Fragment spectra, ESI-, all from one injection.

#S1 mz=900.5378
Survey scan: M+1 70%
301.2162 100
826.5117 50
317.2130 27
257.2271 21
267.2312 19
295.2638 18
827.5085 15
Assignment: [M+CH3COO]- of PC 40:10;O, C48H76NO9P. (p = 0.94). Retention time: 288 s. Collision energy 30.
Peaks: 257.2271: C19H29-; 295.2638: C19H35O2-; 301.2162: C20H29O2-; 317.2130: C20H29O3-; 827.5085: C47H74NO9P-•

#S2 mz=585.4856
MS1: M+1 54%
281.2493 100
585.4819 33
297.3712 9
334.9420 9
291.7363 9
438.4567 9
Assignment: Ion formula C36H66NaO4-; adduct and structure open. Another ion of the same compound would help confirm this. (p = 0.97). Retention time: 301 s. Collision energy 30.
Peaks: 281.2493: C18H33O2-; 585.4819: C36H66NaO4- (precursor)

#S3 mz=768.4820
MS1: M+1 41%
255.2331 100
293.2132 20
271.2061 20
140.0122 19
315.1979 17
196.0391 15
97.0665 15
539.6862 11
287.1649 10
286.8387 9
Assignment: Ion C41H71NO10P-, likely [M-H]- of C41H72NO10P; structure open. Class: Glycerophospholipids. (p = 0.97). Retention time: 341 s. Collision energy 30.
Ranked candidates for C41H72NO10P [M-H]-: CCCCCCCCCCCCCCCC(=O)OCC(COP(=O)(O)OCCN)OC(=O)CCCC=CCC1C=CC(=O)C1C=CC(O)CCCCC 19%; not listed 81%
Peaks: 97.0665: C6H9O-; 140.0122: C2H7NO4P-; 255.2331: C16H31O2-; 271.2061: C19H27O-; 287.1649: C18H23O3-

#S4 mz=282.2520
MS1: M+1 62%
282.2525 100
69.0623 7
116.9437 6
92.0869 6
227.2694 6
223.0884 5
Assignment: Not annotated. Retention time: 343 s. Collision energy 30.

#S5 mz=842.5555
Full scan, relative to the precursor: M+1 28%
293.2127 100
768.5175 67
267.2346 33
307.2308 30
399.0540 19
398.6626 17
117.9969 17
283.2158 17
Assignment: Ion formula C45H81NO11P-; adduct and structure open. Class: Glycerophospholipids. (p = 0.91). Retention time: 347 s. Collision energy 30.
Peaks: 293.2127: C18H29O3-; 307.2308: C22H29N-•; 768.5175: C42H75NO9P- loss of C3H6O2

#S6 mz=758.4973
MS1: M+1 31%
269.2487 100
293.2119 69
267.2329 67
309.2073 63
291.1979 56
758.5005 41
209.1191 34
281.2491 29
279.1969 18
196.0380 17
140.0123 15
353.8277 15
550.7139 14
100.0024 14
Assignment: Best ion formula, uncertain: C40H73NO10P-. (p = 0.88). Retention time: 351 s. Collision energy 30.
Peaks: 140.0123: C2H7NO4P-; 196.0380: C5H11NO5P-; 209.1191: C12H17O3-; 267.2329: C17H31O2-; 269.2487: C17H33O2-; 279.1969: C17H27O3-; 281.2491: C18H33O2-; 293.2119: C18H29O3-; 309.2073: C18H29O4-; 758.5005: C40H73NO10P- (precursor)

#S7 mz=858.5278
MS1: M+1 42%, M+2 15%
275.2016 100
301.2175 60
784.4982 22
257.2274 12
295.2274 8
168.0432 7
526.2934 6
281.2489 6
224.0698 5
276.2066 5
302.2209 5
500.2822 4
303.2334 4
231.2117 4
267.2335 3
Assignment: [M+CH3COO]- of PC 38:9, C46H74NO8P. (p = 0.97). Retention time: 359 s. Collision energy 30.
Peaks: 168.0432: C4H11NO4P-; 224.0698: C7H15NO5P-; 257.2274: C19H29-; 275.2016: C18H27O2-; 281.2489: C18H33O2-; 295.2274: C18H31O3-; 301.2175: C20H29O2-; 303.2334: C20H31O2-; 526.2934: C27H45NO7P-

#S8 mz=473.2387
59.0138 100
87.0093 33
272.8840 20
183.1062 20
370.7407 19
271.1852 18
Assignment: Ion formula C23H37O10-; adduct and structure open. Another ion of the same compound would help confirm this. (p = 0.93). Retention time: 378 s. Collision energy 30.
Peaks: 59.0138: C2H3O2-; 87.0093: C3H3O3-

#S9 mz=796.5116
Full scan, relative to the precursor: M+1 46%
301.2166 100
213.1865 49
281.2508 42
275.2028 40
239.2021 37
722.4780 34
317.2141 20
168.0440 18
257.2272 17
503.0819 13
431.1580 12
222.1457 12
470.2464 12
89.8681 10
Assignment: phosphatidylcholine; PC 33:5; C41H72NO8P; [M+CH3COO]-. Retention time: 382 s. Collision energy 30.
Peaks: 168.0440: C4H11NO4P-; 213.1865: C13H25O2-; 239.2021: C15H27O2-; 257.2272: C19H29-; 301.2166: C20H29O2-; 317.2141: C23H27N-•; 722.4780: C40H69NO8P- loss of C3H6O2

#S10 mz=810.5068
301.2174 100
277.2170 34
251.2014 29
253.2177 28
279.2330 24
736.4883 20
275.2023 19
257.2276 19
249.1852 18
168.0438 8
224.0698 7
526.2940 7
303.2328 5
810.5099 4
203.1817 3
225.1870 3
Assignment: Ion C47H73NO8P-, likely [M-H]- of C47H74NO8P; structure open. Class: Glycerophospholipids. (p = 0.97). Retention time: 412 s. Collision energy 30.
Ranked candidates for C47H74NO8P [M-H]-: CCC=CCC=CCC=CCC=CCC=CCCCC(=O)OCC(COP(=O)(O)OCCN(C)C)OC(=O)CCCC=CCC=CCC=CCC=CCC=CCC 30%; not listed 70%
Peaks: 168.0438: C4H11NO4P-; 224.0698: C7H15NO5P-; 249.1852: C16H25O2-; 251.2014: C16H27O2-; 253.2177: C16H29O2-; 257.2276: C19H29-; 275.2023: C18H27O2-; 277.2170: C18H29O2-; 279.2330: C18H31O2-; 301.2174: C20H29O2-; 303.2328: C20H31O2-; 526.2940: C27H45NO7P-; 810.5099: C47H73NO8P- (precursor)

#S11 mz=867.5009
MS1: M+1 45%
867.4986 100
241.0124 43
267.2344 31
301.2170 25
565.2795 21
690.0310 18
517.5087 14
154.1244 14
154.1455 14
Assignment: Head-group and chain ions give phosphatidylinositol: PI 17:1_20:5, C46H77O13P, [M-H]-. Retention time: 417 s. Collision energy 30.
Peaks: 241.0124: C6H10O8P-; 301.2170: C20H29O2-; 565.2795: C26H46O11P-; 867.4986: C46H76O13P- (precursor)

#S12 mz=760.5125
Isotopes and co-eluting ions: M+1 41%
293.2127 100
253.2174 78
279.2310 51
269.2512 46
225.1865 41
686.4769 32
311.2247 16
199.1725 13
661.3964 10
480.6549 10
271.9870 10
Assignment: Lipid: PC 14:1_16:1 (C38H72NO8P, [M+CH3COO]-). Retention time: 426 s. Collision energy 30.
Peaks: 225.1865: C14H25O2-; 253.2174: C16H29O2-; 293.2127: C18H29O3-; 311.2247: C21H29NO-•; 661.3964: C33H60NO10P-•; 686.4769: C37H69NO8P- loss of C3H6O2

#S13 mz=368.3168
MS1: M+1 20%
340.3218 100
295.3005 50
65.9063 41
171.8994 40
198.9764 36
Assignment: Ion formula C22H42NO3-; adduct and structure open. (p = 0.92). Retention time: 440 s. Collision energy 30.
Peaks: 295.3005: C20H39O- loss of C2H3NO2; 340.3218: C21H42NO2- loss of CO

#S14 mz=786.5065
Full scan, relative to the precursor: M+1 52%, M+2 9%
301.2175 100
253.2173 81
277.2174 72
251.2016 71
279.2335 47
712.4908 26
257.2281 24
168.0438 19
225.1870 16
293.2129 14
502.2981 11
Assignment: Ion C45H73NO8P-, likely [M-H]- of C45H74NO8P; structure open. Class: Glycerophospholipids. (p = 0.99). Retention time: 442 s. Collision energy 30.
Ranked candidates for C45H74NO8P [M-H]-: CCC=CCC=CCC=CCC=CCC=CCCCC(=O)OC(COC(=O)CCCCCCCC=CCC=CCC=CCC)COP(=O)(O)OCCN(C)C 21%; CCC=CCC=CCC=CCC=CCC=CCCCC(=O)OCC(COP(=O)(O)OCCN(C)C)OC(=O)CCCCCCCC=CCC=CCC=CCC 14%; not listed 65%
Peaks: 168.0438: C4H11NO4P-; 251.2016: C16H27O2-; 253.2173: C16H29O2-; 257.2281: C19H29-; 277.2174: C18H29O2-; 279.2335: C18H31O2-; 293.2129: C18H29O3-; 301.2175: C20H29O2-

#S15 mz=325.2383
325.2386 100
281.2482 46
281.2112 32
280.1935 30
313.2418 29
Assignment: Ion formula C19H33O4-; adduct and structure open. (p = 0.93). Retention time: 443 s. Collision energy 30.
Peaks: 281.2112: C17H29O3- loss of C2H4O; 281.2482: C18H33O2- loss of CO2; 325.2386: C19H33O4- (precursor)

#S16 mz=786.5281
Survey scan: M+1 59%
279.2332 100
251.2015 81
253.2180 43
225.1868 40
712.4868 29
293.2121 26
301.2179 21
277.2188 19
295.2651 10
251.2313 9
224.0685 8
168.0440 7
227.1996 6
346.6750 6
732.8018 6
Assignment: Ion C42H77NO10P-, likely [M+CH3COO]- of C40H74NO8P; structure open. Class: Glycerophospholipids. (p = 0.95). Retention time: 444 s. Collision energy 30.
Peaks: 168.0440: C4H11NO4P-; 224.0685: C7H15NO5P-; 225.1868: C14H25O2-; 251.2015: C16H27O2-; 253.2180: C16H29O2-; 279.2332: C18H31O2-; 293.2121: C18H29O3-; 301.2179: C20H29O2-

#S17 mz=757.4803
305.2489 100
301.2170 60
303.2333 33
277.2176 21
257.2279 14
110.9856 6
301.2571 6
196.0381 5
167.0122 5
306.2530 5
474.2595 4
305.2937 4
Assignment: Ion C44H70O8P-, likely [M-H]- of C44H71O8P; structure open. Class: Glycerophospholipids. (p = 0.99). Retention time: 454 s. Collision energy 30.
Ranked candidates for C44H71O8P [M-H]-: CCC=CCC=CCC=CCC=CCC=CCCCC(=O)OC(COC(=O)CCCC=CCC=CCC=CCCCCCCCC)COP(=O)(O)OC (in silico) 14%; not listed 86%
Peaks: 110.9856: CH4O4P-; 167.0122: C4H8O5P-; 257.2279: C19H29-; 277.2176: C18H29O2-; 301.2170: C20H29O2-; 303.2333: C20H31O2-; 305.2489: C20H33O2-

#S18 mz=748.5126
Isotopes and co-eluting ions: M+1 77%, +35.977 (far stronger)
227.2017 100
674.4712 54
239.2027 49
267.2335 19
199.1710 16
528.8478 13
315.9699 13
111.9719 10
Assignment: Ion formula C39H75NO10P-; adduct and structure open. Class: Glycerophospholipids. (p = 0.99). Retention time: 470 s. Collision energy 30.
Peaks: 199.1710: C12H23O2-; 227.2017: C14H27O2-; 267.2335: C17H31O2-

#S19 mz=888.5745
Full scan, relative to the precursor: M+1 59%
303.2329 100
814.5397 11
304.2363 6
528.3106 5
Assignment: [M+CH3COO]- of PC 20:4_20:4, C48H80NO8P (rule-based lipid annotation). Chain lengths come from the fragments; sn-positions and double-bond positions are open. Retention time: 485 s. Collision energy 30.
Peaks: 303.2329: C20H31O2-; 528.3106: C27H47NO7P-; 814.5397: C47H77NO8P- loss of C3H6O2

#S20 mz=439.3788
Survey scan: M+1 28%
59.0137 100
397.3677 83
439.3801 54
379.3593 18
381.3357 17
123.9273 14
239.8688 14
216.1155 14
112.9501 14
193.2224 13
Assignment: Ion formula C27H51O4-; adduct and structure open. Class: Fatty Acyls. (p = 1.00). Retention time: 487 s. Collision energy 30.
Peaks: 59.0137: C2H3O2-; 397.3677: C25H49O3- loss of C2H2O; 439.3801: C27H51O4- (precursor)

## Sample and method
Organism or sample type: Caenorhabditis elegans
Acquired on: Thermo Orbitrap ID-X Tribrid
Method: negative mode lipidomics, C18
Medium: NGM plates with OP50, 51 mM NaCl
Time: day 1 adult
Genotype: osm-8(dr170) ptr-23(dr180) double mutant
Material: whole worms (day 1 adults)
Sample metadata: sample source: C.Elegans tissue
Title: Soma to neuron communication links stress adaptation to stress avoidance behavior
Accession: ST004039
